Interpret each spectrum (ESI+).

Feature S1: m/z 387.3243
(81.070,18%) = C6H9+
(90.977,9%)
(95.085,19%) = C7H11+
(109.101,23%) = C8H13+
(113.096,24%) = C7H13O+
(121.101,14%) = C9H13+
(123.117,17%) = C9H15+
(133.101,14%) = C10H13+
(135.117,24%) = C10H15+
(147.117,9%) = C11H15+
(149.133,8%) = C11H17+
(161.133,14%) = C12H17+
(163.148,8%) = C12H19+
(165.091,19%) = C10H13O2+
(173.133,7%) = C13H17+
(175.148,16%) = C13H19+
(187.148,22%) = C14H19+
(189.164,14%) = C14H21+ (C12H22O2 lost)
(201.163,18%) = C15H21+ (C11H22O2 lost)
(215.180,25%) = C16H23+ (C10H20O2 lost)
(229.194,15%) = C17H25+ (C9H18O2 lost)
(241.194,18%) = C18H25+ (C8H18O2 lost)
(243.212,6%) = C18H27+ (C8H16O2 lost)
(255.210,7%) = C19H27+ (C7H16O2 lost)
(269.227,7%) = C20H29+ (C6H14O2 lost)
(297.257,15%)
(351.304,100%) = C26H39+ (2 H2O lost)
(369.316,37%) = C26H41O+ (H2O lost)
ID: Composition C26H43O2+; not identified further. Class: Steroids and steroid derivatives. Retention 8.1 min.
Candidates for C26H42O2 [M+H]+, with the chance of each: CC(=O)CCCC(C)C1CCC2C3CC=C4CC(O)CCC4(C)C3CCC12C (0.08); CCC(=O)CCC(C)C1CCC2C3CC=C4CC(O)CCC4(C)C3CCC12C (0.06); other (0.86)

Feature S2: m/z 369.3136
(57.034,19%) = C3H5O+
(81.070,29%) = C6H9+
(95.086,35%) = C7H11+
(109.101,23%) = C8H13+
(113.096,98%) = C7H13O+
(121.101,36%) = C9H13+
(133.101,17%) = C10H13+
(135.117,33%) = C10H15+
(147.117,30%) = C11H15+
(149.133,27%) = C11H17+
(159.117,19%) = C12H15+
(161.133,40%) = C12H17+
(163.148,39%) = C12H19+
(173.133,25%) = C13H17+ (C13H24O lost)
(175.148,35%) = C13H19+ (C13H22O lost)
(187.148,38%) = C14H19+ (C12H22O lost)
(189.164,59%) = C14H21+ (C12H20O lost)
(201.164,47%) = C15H21+ (C11H20O lost)
(203.180,24%) = C15H23+ (C11H18O lost)
(215.179,56%) = C16H23+ (C10H18O lost)
(241.195,24%) = C18H25+ (C8H16O lost)
(243.211,18%) = C18H27+ (C8H14O lost)
(255.210,17%)
(297.258,31%) = C22H33+ (C4H8O lost)
(327.078,68%)
(328.081,18%)
(351.304,100%) = C26H39+ (H2O lost)
(369.314,63%) = precursor
ID: Composition C26H41O+; not identified further. Class: Steroids and steroid derivatives. Retention 8.0 min.
Candidates, with the chance of each: CCC(=O)CCC(C)C1CCC2C3CC=C4CC(O)CCC4(C)C3CCC12C as [M+H-H2O]+ (0.13); CCC(=O)CCC(C)C1CCC2C3CC(O)C4CC(O)CCC4(C)C3CCC12C as [M+H-2H2O]+ (in silico) (0.04); CCC(=O)CCC(C)C1CCC2C3C(O)CC4CC(O)CCC4(C)C3CCC12C as [M+H-2H2O]+ (in silico) (0.03); other (0.80)

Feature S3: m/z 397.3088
(81.070,36%)
(95.085,43%) = C7H11+
(107.085,38%) = C8H11+
(109.101,40%) = C8H13+
(119.086,19%) = C9H11+
(121.101,50%) = C9H13+
(133.101,29%) = C10H13+
(135.117,51%) = C10H15+
(145.101,19%) = C11H13+
(147.117,51%) = C11H15+
(149.132,37%) = C11H17+
(159.117,23%) = C12H15+
(161.133,58%) = C12H17+
(163.148,25%) = C12H19+
(173.132,26%) = C13H17+
(175.148,41%) = C13H19+
(187.148,24%) = C14H19+
(189.164,19%) = C14H21+
(201.164,36%) = C15H21+ (C12H20O2 lost)
(215.179,65%) = C16H23+ (C11H18O2 lost)
(257.226,31%) = C19H29+ (C8H12O2 lost)
(283.242,23%) = C21H31+ (C6H10O2 lost)
(287.200,22%)
(301.216,18%)
(323.273,37%) = C24H35+ (C3H6O2 lost)
(357.148,24%)
(379.300,18%) = C27H39O+ (H2O lost)
(397.310,100%) = precursor
ID: Level 3: related to the [M+H-2H2O]+ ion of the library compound, CC(CCC(O)C(C)C(=O)O)C1CCC2C3C(O)CC4CC(O)CCC4(C)C3CCC12C, with -H2O (-18.0106 Da). 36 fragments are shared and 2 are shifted. Ion formula C27H41O2+. The link is tentative. Retention 7.8 min.

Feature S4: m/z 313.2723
(55.055,11%) = C4H7+
(57.070,20%) = C4H9+
(69.070,100%) = C5H9+
(71.086,18%) = C5H11+
(81.070,9%) = C6H9+
(83.085,39%) = C6H11+
(85.101,10%) = C6H13+
(95.086,20%) = C7H11+
(97.101,47%) = C7H13+
(107.086,7%) = C8H11+
(109.101,44%) = C8H13+
(111.117,42%) = C8H15+
(113.060,27%) = C6H9O2+
(119.085,7%)
(121.101,8%) = C9H13+ (C10H24O3 lost)
(123.117,13%) = C9H15+ (C10H22O3 lost)
(125.132,12%) = C9H17+ (C10H20O3 lost)
(137.096,36%) = C9H13O+ (C10H24O2 lost)
(137.133,6%) = C10H17+ (C9H20O3 lost)
(141.091,7%) = C8H13O2+ (C11H24O lost)
(155.107,44%) = C9H15O2+ (C10H22O lost)
(161.133,14%)
(165.127,7%) = C11H17O+ (C8H20O2 lost)
(175.148,6%)
(179.143,12%)
(193.159,6%)
(217.050,13%)
(259.242,6%)
ID: Level 3: related to FA 16:1, with +C3H6O (+58.0419 Da). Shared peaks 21, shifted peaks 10. Ion C19H37O3+, neutral C19H36O3. The formula is firmer than the structure. Retention 7.8 min.

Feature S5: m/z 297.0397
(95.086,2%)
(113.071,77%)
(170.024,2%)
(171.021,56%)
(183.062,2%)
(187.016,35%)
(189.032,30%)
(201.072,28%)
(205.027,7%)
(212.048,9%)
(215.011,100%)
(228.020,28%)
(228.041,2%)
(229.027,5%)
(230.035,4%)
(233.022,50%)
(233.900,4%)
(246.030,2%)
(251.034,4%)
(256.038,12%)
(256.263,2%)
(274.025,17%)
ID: No annotation. Retention 7.8 min.

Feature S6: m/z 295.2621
(55.055,18%) = C4H7+
(57.070,25%) = C4H9+
(69.070,100%) = C5H9+
(71.086,15%) = C5H11+
(81.070,19%) = C6H9+
(83.086,42%) = C6H11+
(85.101,9%) = C6H13+
(95.086,45%) = C7H11+
(97.101,45%) = C7H13+ (C12H22O2 lost)
(109.101,45%) = C8H13+ (C11H22O2 lost)
(111.117,26%) = C8H15+ (C11H20O2 lost)
(113.060,16%) = C6H9O2+ (C13H26 lost)
(113.071,14%)
(121.101,18%) = C9H13+ (C10H22O2 lost)
(123.117,21%) = C9H15+ (C10H20O2 lost)
(137.069,7%)
(137.096,30%) = C9H13O+ (C10H22O lost)
(137.132,9%) = C10H17+ (C9H18O2 lost)
(149.132,7%) = C11H17+ (C8H18O2 lost)
(155.107,15%) = C9H15O2+ (C10H20 lost)
(161.132,9%) = C12H17+ (C7H18O2 lost)
(165.127,9%) = C11H17O+ (C8H18O lost)
(169.026,16%)
(170.025,17%)
(213.016,22%)
(214.015,8%)
(231.899,15%)
(232.025,9%)
ID: Composition C19H35O2+; not identified further. Class: Fatty Acyls. Retention 7.9 min.

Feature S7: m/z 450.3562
(81.070,6%) = C6H9+
(95.085,6%) = C7H11+
(107.085,7%) = C8H11+
(109.101,3%)
(121.101,8%) = C9H13+
(133.102,3%)
(135.117,10%) = C10H15+
(147.117,11%) = C11H15+
(149.133,7%) = C11H17+
(161.133,15%) = C12H17+
(163.148,3%)
(175.149,11%) = C13H19+
(187.148,3%)
(189.164,3%)
(201.164,8%) = C15H21+
(215.180,18%) = C16H23+
(229.196,7%) = C17H25+
(235.170,7%) = C15H23O2+
(241.195,4%)
(243.211,3%)
(255.209,6%)
(257.226,19%) = C19H29+ (C8H19NO4 lost)
(283.241,20%)
(287.202,3%)
(323.272,25%) = C24H35+ (C3H13NO4 lost)
(361.289,8%) = C27H37+ (H11NO4 lost)
(379.299,14%) = C27H39O+ (H9NO3 lost)
(397.310,100%) = C27H41O2+ (2 H2O + NH3 lost)
ID: Composition C27H48NO4+; not identified further. Class: Steroids and steroid derivatives. Retention 7.8 min.

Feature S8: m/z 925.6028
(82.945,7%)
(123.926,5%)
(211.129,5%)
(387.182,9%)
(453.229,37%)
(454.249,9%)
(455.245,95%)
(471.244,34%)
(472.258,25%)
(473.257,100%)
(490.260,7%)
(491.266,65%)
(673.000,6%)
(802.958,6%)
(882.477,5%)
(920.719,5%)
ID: Unassigned. Retention 7.9 min.

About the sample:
Organism: Felis chaus
MS platform: Q Exactive
Extract: 50% methanol
Material: feces
Method: LC-MS/MS, Q Exactive, DDA
Title: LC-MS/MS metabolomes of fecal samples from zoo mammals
Keywords: Feces
